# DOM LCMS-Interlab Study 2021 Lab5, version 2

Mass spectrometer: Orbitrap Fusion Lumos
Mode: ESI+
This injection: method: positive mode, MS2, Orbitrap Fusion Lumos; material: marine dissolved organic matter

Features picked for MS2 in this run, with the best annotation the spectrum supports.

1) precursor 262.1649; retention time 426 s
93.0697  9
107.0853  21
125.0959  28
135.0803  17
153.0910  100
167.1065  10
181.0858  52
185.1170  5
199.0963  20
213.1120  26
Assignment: Ion formula C12H24NO5+; adduct and structure open. (p = 1.00).
Peak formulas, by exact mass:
93.0697 C7H9+
107.0853 C8H11+
125.0959 C8H13O+
135.0803 C9H11O+
153.0910 C9H13O2+
167.1065 C10H15O2+
181.0858 C10H13O3+
185.1170 C10H17O3+
199.0963 C10H15O4+
213.1120 C11H17O4+

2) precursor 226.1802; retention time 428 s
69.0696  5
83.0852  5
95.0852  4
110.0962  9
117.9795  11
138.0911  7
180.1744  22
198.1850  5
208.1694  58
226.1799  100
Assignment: Best ion formula, uncertain: C13H24NO2+. (p = 0.79).
Peak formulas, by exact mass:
69.0696 C5H9+
83.0852 C6H11+
95.0852 C7H11+
110.0962 C7H12N+
138.0911 C8H12NO+
180.1744 C12H22N+
198.1850 C12H24NO+
208.1694 C13H22NO+
226.1799 C13H24NO2+ (precursor)

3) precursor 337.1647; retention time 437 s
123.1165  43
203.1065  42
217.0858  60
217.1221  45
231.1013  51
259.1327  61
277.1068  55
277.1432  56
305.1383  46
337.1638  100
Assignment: Likely formula C18H24O6 ([M+H]+, ion C18H25O6+). (p = 0.87).
Peak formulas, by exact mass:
123.1165 C9H15+
203.1065 C13H15O2+
217.0858 C13H13O3+
217.1221 C14H17O2+
231.1013 C14H15O3+
259.1327 C16H19O3+
277.1068 C15H17O5+
277.1432 C16H21O4+
305.1383 C17H21O5+
337.1638 C18H25O6+ (precursor)

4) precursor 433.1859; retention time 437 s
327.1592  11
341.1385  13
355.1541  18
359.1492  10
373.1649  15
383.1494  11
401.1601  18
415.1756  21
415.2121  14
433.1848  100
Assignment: Ion formula C23H29O8+; adduct and structure open. (p = 1.00).
Peak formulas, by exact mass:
327.1592 C20H23O4+
341.1385 C20H21O5+
355.1541 C21H23O5+
359.1492 C20H23O6+
373.1649 C21H25O6+
383.1494 C22H23O6+
415.1756 C23H27O7+
433.1848 C23H29O8+ (precursor)

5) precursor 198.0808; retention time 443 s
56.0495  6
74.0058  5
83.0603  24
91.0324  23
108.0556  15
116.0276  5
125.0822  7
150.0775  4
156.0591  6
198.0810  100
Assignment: Ion formula C7H12N5S+; adduct and structure open. (p = 1.00).
Peak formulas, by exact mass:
56.0495 C3H6N+
74.0058 C2H4NS+
83.0603 C4H7N2+
91.0324 C2H7N2S+
108.0556 C5H6N3+
116.0276 C3H6N3S+
125.0822 C5H9N4+
150.0775 C6H8N5+
156.0591 C6H10N3S+
198.0810 C7H12N5S+ (precursor)

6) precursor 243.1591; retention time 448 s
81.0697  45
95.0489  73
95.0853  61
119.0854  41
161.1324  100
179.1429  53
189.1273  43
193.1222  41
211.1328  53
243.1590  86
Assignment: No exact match. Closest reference: Dodecanedioic acid, O=C(O)CCCCCCCCCCC(=O)O ([M+H]+ 231.1591), shifted by +12.0000 (+C). Formula C13H22O4, [M+H]+. Treat the relationship as a lead only.
Peak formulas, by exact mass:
81.0697 C6H9+
95.0489 C6H7O+
95.0853 C7H11+
119.0854 C9H11+
161.1324 C12H17+
179.1429 C12H19O+
189.1273 C13H17O+
243.1590 C13H23O4+ (precursor)

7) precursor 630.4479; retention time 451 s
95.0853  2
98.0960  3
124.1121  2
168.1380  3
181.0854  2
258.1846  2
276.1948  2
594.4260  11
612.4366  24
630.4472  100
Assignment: Ion formula C36H60N3O6+; adduct and structure open. (p = 0.93).
Peak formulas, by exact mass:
95.0853 C7H11+
98.0960 C6H12N+
124.1121 C8H14N+
168.1380 C10H18NO+
181.0854 C10H13O3+
258.1846 C17H24NO+
276.1948 C17H26NO2+
594.4260 C36H56N3O4+
612.4366 C36H58N3O5+
630.4472 C36H60N3O6+ (precursor)

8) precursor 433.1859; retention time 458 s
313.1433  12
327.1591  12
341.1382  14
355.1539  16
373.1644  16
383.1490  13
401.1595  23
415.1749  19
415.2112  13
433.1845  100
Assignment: Likely formula C23H28O8 ([M+H]+, ion C23H29O8+). (p = 0.74).
Peak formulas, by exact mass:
313.1433 C19H21O4+
327.1591 C20H23O4+
341.1382 C20H21O5+
355.1539 C21H23O5+
373.1644 C21H25O6+
383.1490 C22H23O6+
401.1595 C22H25O7+
415.1749 C23H27O7+
433.1845 C23H29O8+ (precursor)

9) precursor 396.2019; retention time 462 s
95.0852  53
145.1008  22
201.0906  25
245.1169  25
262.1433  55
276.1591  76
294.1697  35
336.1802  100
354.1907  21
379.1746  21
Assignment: Ion formula C20H30NO7+; adduct and structure open. (p = 1.00).
Peak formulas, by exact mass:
95.0852 C7H11+
145.1008 C11H13+
201.0906 C13H13O2+
245.1169 C15H17O3+
262.1433 C15H20NO3+
276.1591 C16H22NO3+
294.1697 C16H24NO4+
336.1802 C18H26NO5+
354.1907 C18H28NO6+
379.1746 C20H27O7+

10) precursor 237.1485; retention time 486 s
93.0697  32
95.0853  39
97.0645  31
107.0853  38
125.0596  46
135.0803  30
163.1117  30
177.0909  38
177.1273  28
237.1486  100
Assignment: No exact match. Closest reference: Walleminone, C=C1CC(O)C(O)C(C)C(=O)CC2C1CC2(C)C ([M+H-H2O]+ 235.1693), shifted by +1.9793 (+O -CH2). Ion formula C14H21O3+. The formula is firmer than the structure.
Peak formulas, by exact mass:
93.0697 C7H9+
95.0853 C7H11+
97.0645 C6H9O+
107.0853 C8H11+
125.0596 C7H9O2+
135.0803 C9H11O+
163.1117 C11H15O+
177.0909 C11H13O2+
177.1273 C12H17O+
237.1486 C14H21O3+ (precursor)

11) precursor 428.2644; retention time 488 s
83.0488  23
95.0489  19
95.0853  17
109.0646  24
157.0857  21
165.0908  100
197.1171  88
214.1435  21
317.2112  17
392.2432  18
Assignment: Likely formula C22H37NO7 ([M+H]+, ion C22H38NO7+). (p = 0.88).
Peak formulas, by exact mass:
83.0488 C5H7O+
95.0489 C6H7O+
95.0853 C7H11+
109.0646 C7H9O+
157.0857 C8H13O3+
165.0908 C10H13O2+
197.1171 C11H17O3+
214.1435 C11H20NO3+
317.2112 C20H29O3+
392.2432 C22H34NO5+

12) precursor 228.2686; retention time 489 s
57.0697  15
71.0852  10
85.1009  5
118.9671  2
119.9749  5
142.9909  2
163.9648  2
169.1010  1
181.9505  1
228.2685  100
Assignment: Ion formula C15H34N+; adduct and structure open. (p = 1.00).
Peak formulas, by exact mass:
57.0697 C4H9+
71.0852 C5H11+
85.1009 C6H13+
228.2685 C15H34N+ (precursor)

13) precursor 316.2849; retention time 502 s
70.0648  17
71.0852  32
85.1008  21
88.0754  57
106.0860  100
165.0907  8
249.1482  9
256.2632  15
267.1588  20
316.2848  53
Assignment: Ion formula C18H38NO3+; adduct and structure open. (p = 1.00).
Possible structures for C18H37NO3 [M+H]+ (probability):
N,N-bis(2-hydroxyethyl)tetradecanamide, CCCCCCCCCCCCCC(=O)N(CCO)CCO 0.24
not listed 0.76
Peak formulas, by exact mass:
70.0648 C4H8N+
71.0852 C5H11+
85.1008 C6H13+
88.0754 C4H10NO+
106.0860 C4H12NO2+
256.2632 C16H34NO+
316.2848 C18H38NO3+ (precursor)

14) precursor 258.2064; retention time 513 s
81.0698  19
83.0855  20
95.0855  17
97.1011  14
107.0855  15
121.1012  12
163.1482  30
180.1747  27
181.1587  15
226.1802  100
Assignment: Likely formula C14H27NO3 ([M+H]+, ion C14H28NO3+). (p = 0.99).
Possible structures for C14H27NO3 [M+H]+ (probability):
COC(=O)CCCCCCCCCCCC(N)=O (in silico) 0.09
14-amino-14-oxotetradecanoic acid, NC(=O)CCCCCCCCCCCCC(=O)O (in silico) 0.03
not listed 0.88
Peak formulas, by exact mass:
81.0698 C6H9+
83.0855 C6H11+
95.0855 C7H11+
97.1011 C7H13+
107.0855 C8H11+
121.1012 C9H13+
163.1482 C12H19+
180.1747 C12H22N+
181.1587 C12H21O+
226.1802 C13H24NO2+

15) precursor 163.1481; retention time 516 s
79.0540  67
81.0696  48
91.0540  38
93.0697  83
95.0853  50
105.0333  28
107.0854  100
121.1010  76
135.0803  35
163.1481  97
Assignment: Ion formula C12H19+; adduct and structure open. (p = 1.00).
Peak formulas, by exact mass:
79.0540 C6H7+
81.0696 C6H9+
91.0540 C7H7+
93.0697 C7H9+
95.0853 C7H11+
107.0854 C8H11+
121.1010 C9H13+
163.1481 C12H19+ (precursor)

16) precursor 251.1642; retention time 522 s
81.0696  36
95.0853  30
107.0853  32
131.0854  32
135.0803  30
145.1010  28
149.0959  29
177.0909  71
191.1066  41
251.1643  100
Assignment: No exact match. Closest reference: Walleminone, C=C1CC(O)C(O)C(C)C(=O)CC2C1CC2(C)C ([M+H-H2O]+ 235.1693), shifted by +15.9949 (+O). That gives C15H23O3+. The link is tentative.
Peak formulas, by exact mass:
81.0696 C6H9+
95.0853 C7H11+
107.0853 C8H11+
131.0854 C10H11+
135.0803 C9H11O+
145.1010 C11H13+
149.0959 C10H13O+
177.0909 C11H13O2+
191.1066 C12H15O2+
251.1643 C15H23O3+ (precursor)

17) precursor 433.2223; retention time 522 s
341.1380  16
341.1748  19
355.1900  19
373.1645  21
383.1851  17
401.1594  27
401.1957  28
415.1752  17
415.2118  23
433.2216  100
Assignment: Ion formula C24H33O7+; adduct and structure open. (p = 0.99).
Peak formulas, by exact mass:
341.1748 C21H25O4+
355.1900 C22H27O4+
373.1645 C21H25O6+
383.1851 C23H27O5+
401.1957 C23H29O6+
415.2118 C24H31O6+
433.2216 C24H33O7+ (precursor)

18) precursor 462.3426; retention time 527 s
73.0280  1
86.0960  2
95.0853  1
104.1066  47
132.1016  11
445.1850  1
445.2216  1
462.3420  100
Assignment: Ion formula C24H48NO7+; adduct and structure open. (p = 0.90).
Peak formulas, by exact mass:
104.1066 C5H14NO+
132.1016 C6H14NO2+
462.3420 C24H48NO7+ (precursor)

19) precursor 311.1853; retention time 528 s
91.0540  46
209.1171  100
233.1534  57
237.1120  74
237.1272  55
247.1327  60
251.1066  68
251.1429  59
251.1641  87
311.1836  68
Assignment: Ion formula C17H27O5+; adduct and structure open. (p = 1.00).
Peak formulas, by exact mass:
91.0540 C7H7+
209.1171 C12H17O3+
233.1534 C15H21O2+
237.1120 C13H17O4+
247.1327 C15H19O3+
251.1641 C15H23O3+
311.1836 C17H27O5+ (precursor)

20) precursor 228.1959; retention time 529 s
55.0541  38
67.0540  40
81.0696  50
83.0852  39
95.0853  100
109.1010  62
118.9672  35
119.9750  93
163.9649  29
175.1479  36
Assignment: Ion formula C13H26NO2+; adduct and structure open. (p = 0.99).
Peak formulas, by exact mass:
55.0541 C4H7+
67.0540 C5H7+
81.0696 C6H9+
83.0852 C6H11+
95.0853 C7H11+
109.1010 C8H13+
175.1479 C13H19+

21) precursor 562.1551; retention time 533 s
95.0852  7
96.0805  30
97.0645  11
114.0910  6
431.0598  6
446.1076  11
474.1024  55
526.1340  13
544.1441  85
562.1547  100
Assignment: Level 4: C26H27NO13 | [M+H]+.
Peak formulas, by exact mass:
95.0852 C7H11+
96.0805 C6H10N+
97.0645 C6H9O+
114.0910 C6H12NO+
431.0598 C20H15O11+
446.1076 C21H20NO10+
474.1024 C22H20NO11+
526.1340 C26H24NO11+
544.1441 C26H26NO12+
562.1547 C26H28NO13+ (precursor)

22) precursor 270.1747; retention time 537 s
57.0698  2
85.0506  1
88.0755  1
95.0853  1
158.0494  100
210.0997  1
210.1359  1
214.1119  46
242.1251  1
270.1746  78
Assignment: Likely formula C12H23N5S ([M+H]+, ion C12H24N5S+). Likely class: Triazines. (p = 0.99).
Possible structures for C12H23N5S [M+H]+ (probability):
CSc1nc(NC(C)(C)C)nc(NC(C)(C)C)n1 0.45
not listed 0.55
Peak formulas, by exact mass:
214.1119 C8H16N5S+
270.1746 C12H24N5S+ (precursor)

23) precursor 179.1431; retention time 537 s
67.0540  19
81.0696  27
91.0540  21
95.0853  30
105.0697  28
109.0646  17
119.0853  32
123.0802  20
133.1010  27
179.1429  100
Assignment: Ion formula C12H19O+; adduct and structure open. (p = 1.00).
Peak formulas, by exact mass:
67.0540 C5H7+
81.0696 C6H9+
91.0540 C7H7+
95.0853 C7H11+
105.0697 C8H9+
109.0646 C7H9O+
119.0853 C9H11+
123.0802 C8H11O+
133.1010 C10H13+
179.1429 C12H19O+ (precursor)

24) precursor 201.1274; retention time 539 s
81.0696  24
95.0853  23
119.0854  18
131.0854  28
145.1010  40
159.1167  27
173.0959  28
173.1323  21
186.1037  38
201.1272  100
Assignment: Ion formula C14H17O+; adduct and structure open. (p = 1.00).
Peak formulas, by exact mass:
81.0696 C6H9+
95.0853 C7H11+
119.0854 C9H11+
131.0854 C10H11+
145.1010 C11H13+
159.1167 C12H15+
173.0959 C12H13O+
173.1323 C13H17+
186.1037 C13H14O+•
201.1272 C14H17O+ (precursor)

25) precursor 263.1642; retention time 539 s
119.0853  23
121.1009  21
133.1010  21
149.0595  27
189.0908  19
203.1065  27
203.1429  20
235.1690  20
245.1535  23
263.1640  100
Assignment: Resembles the [M+H-H2O]+ spectrum of artemisinin (CC1CCC2C(C)C(=O)OC3OC4(C)CCC1C32OO4, m/z 265.1434); the precursor differs by +CH2 -O. That gives C16H23O3+. The link is tentative.
Peak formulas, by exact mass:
119.0853 C9H11+
121.1009 C9H13+
133.1010 C10H13+
189.0908 C12H13O2+
203.1429 C14H19O+
235.1690 C15H23O2+
245.1535 C16H21O2+
263.1640 C16H23O3+ (precursor)

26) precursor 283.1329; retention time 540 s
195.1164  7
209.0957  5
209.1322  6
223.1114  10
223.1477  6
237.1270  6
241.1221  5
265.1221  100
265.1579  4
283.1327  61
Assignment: Ion formula C18H19O3+; adduct and structure open. Possibly formed in the source. (p = 1.00).
Peak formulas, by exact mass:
195.1164 C15H15+
209.0957 C15H13O+
209.1322 C16H17+
223.1114 C16H15O+
237.1270 C17H17O+
241.1221 C16H17O2+
265.1221 C18H17O2+
283.1327 C18H19O3+ (precursor)

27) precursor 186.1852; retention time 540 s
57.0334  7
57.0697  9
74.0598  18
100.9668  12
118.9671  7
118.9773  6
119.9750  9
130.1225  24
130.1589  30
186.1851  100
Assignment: Likely formula C11H23NO ([M+H]+, ion C11H24NO+). (p = 0.98).
Possible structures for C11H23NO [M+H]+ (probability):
N,N-dibutylpropanamide, CCCCN(CCCC)C(=O)CC 0.25
not listed 0.75
Peak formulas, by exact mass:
57.0334 C3H5O+
57.0697 C4H9+
74.0598 C3H8NO+
130.1225 C7H16NO+
130.1589 C8H20N+
186.1851 C11H24NO+ (precursor)

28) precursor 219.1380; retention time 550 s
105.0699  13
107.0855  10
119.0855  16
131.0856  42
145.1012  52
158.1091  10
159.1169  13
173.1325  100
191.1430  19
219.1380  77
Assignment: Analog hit: Atractylenolide I | C=C1CCCC2(C)C=C3OC(=O)C(C)=C3CC12 | [M+H]+ | delta -12.0000 | -C. Ion C14H19O2+, neutral C14H18O2. The scaffold is a hypothesis.
Peak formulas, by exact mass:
105.0699 C8H9+
107.0855 C8H11+
119.0855 C9H11+
131.0856 C10H11+
145.1012 C11H13+
158.1091 C12H14+•
159.1169 C12H15+
173.1325 C13H17+
219.1380 C14H19O2+ (precursor)

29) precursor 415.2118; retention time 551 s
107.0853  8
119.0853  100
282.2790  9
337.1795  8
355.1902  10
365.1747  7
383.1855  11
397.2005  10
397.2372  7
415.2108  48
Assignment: Ion formula C24H31O6+; adduct and structure open. (p = 1.00).
Peak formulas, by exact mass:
107.0853 C8H11+
119.0853 C9H11+
337.1795 C22H25O3+
355.1902 C22H27O4+
365.1747 C23H25O4+
383.1855 C23H27O5+
397.2005 C24H29O5+
415.2108 C24H31O6+ (precursor)

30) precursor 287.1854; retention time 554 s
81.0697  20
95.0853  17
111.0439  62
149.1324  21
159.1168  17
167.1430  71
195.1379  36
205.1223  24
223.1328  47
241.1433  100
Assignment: Likely formula C15H26O5 ([M+H]+, ion C15H27O5+). (p = 0.98).
Peak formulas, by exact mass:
81.0697 C6H9+
95.0853 C7H11+
111.0439 C6H7O2+
149.1324 C11H17+
159.1168 C12H15+
167.1430 C11H19O+
195.1379 C12H19O2+
205.1223 C13H17O2+
223.1328 C13H19O3+
241.1433 C13H21O4+

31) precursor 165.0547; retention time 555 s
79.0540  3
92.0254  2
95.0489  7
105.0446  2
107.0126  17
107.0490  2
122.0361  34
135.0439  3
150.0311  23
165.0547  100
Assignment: No annotation.

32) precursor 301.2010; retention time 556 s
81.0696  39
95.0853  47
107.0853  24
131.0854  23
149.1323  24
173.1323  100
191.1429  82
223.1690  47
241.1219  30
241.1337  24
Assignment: Likely formula C16H28O5 ([M+H]+, ion C16H29O5+). (p = 0.96).
Peak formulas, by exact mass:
81.0696 C6H9+
95.0853 C7H11+
107.0853 C8H11+
131.0854 C10H11+
149.1323 C11H17+
173.1323 C13H17+
191.1429 C13H19O+
223.1690 C14H23O2+

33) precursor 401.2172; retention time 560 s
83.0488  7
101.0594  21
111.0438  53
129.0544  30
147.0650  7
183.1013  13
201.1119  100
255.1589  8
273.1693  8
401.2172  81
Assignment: Ion formula C20H33O8+; adduct and structure open. Likely class: Carboxylic acids and derivatives. (p = 1.00).
Peak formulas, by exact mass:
83.0488 C5H7O+
101.0594 C5H9O2+
111.0438 C6H7O2+
129.0544 C6H9O3+
147.0650 C6H11O4+
183.1013 C10H15O3+
201.1119 C10H17O4+
255.1589 C14H23O4+
273.1693 C14H25O5+
401.2172 C20H33O8+ (precursor)

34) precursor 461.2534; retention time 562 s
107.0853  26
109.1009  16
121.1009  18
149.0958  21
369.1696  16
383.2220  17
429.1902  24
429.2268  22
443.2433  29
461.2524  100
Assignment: Ion formula C26H37O7+; adduct and structure open. (p = 1.00).
Peak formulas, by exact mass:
107.0853 C8H11+
109.1009 C8H13+
121.1009 C9H13+
149.0958 C10H13O+
383.2220 C24H31O4+
429.2268 C25H33O6+
443.2433 C26H35O6+
461.2524 C26H37O7+ (precursor)

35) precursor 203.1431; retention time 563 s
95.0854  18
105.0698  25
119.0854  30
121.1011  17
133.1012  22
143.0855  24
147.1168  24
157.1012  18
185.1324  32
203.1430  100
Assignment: Ion formula C14H19O+; adduct and structure open. (p = 1.00).
Peak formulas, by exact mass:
95.0854 C7H11+
105.0698 C8H9+
119.0854 C9H11+
121.1011 C9H13+
133.1012 C10H13+
143.0855 C11H11+
147.1168 C11H15+
157.1012 C12H13+
185.1324 C14H17+
203.1430 C14H19O+ (precursor)

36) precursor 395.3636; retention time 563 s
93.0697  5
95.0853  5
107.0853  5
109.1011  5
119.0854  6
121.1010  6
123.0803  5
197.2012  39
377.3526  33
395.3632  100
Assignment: Best ion formula, uncertain: C24H47N2O2+. (p = 0.87).
Peak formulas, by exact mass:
93.0697 C7H9+
95.0853 C7H11+
107.0853 C8H11+
109.1011 C8H13+
119.0854 C9H11+
121.1010 C9H13+
123.0803 C8H11O+
197.2012 C12H25N2+
377.3526 C24H45N2O+
395.3632 C24H47N2O2+ (precursor)

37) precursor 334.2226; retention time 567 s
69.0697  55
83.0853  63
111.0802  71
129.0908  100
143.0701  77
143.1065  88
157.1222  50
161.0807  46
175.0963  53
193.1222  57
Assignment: Likely formula C16H28O6 ([M+NH4]+, ion C16H32NO6+). (p = 0.95).
Peak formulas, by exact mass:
69.0697 C5H9+
83.0853 C6H11+
111.0802 C7H11O+
129.0908 C7H13O2+
143.0701 C7H11O3+
143.1065 C8H15O2+
157.1222 C9H17O2+
161.0807 C7H13O4+
175.0963 C8H15O4+

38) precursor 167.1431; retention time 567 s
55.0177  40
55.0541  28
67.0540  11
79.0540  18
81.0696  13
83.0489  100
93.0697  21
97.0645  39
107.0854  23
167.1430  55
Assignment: Ion formula C11H19O+; adduct and structure open. (p = 1.00).
Peak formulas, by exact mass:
55.0177 C3H3O+
55.0541 C4H7+
67.0540 C5H7+
79.0540 C6H7+
81.0696 C6H9+
83.0489 C5H7O+
93.0697 C7H9+
97.0645 C6H9O+
107.0854 C8H11+
167.1430 C11H19O+ (precursor)
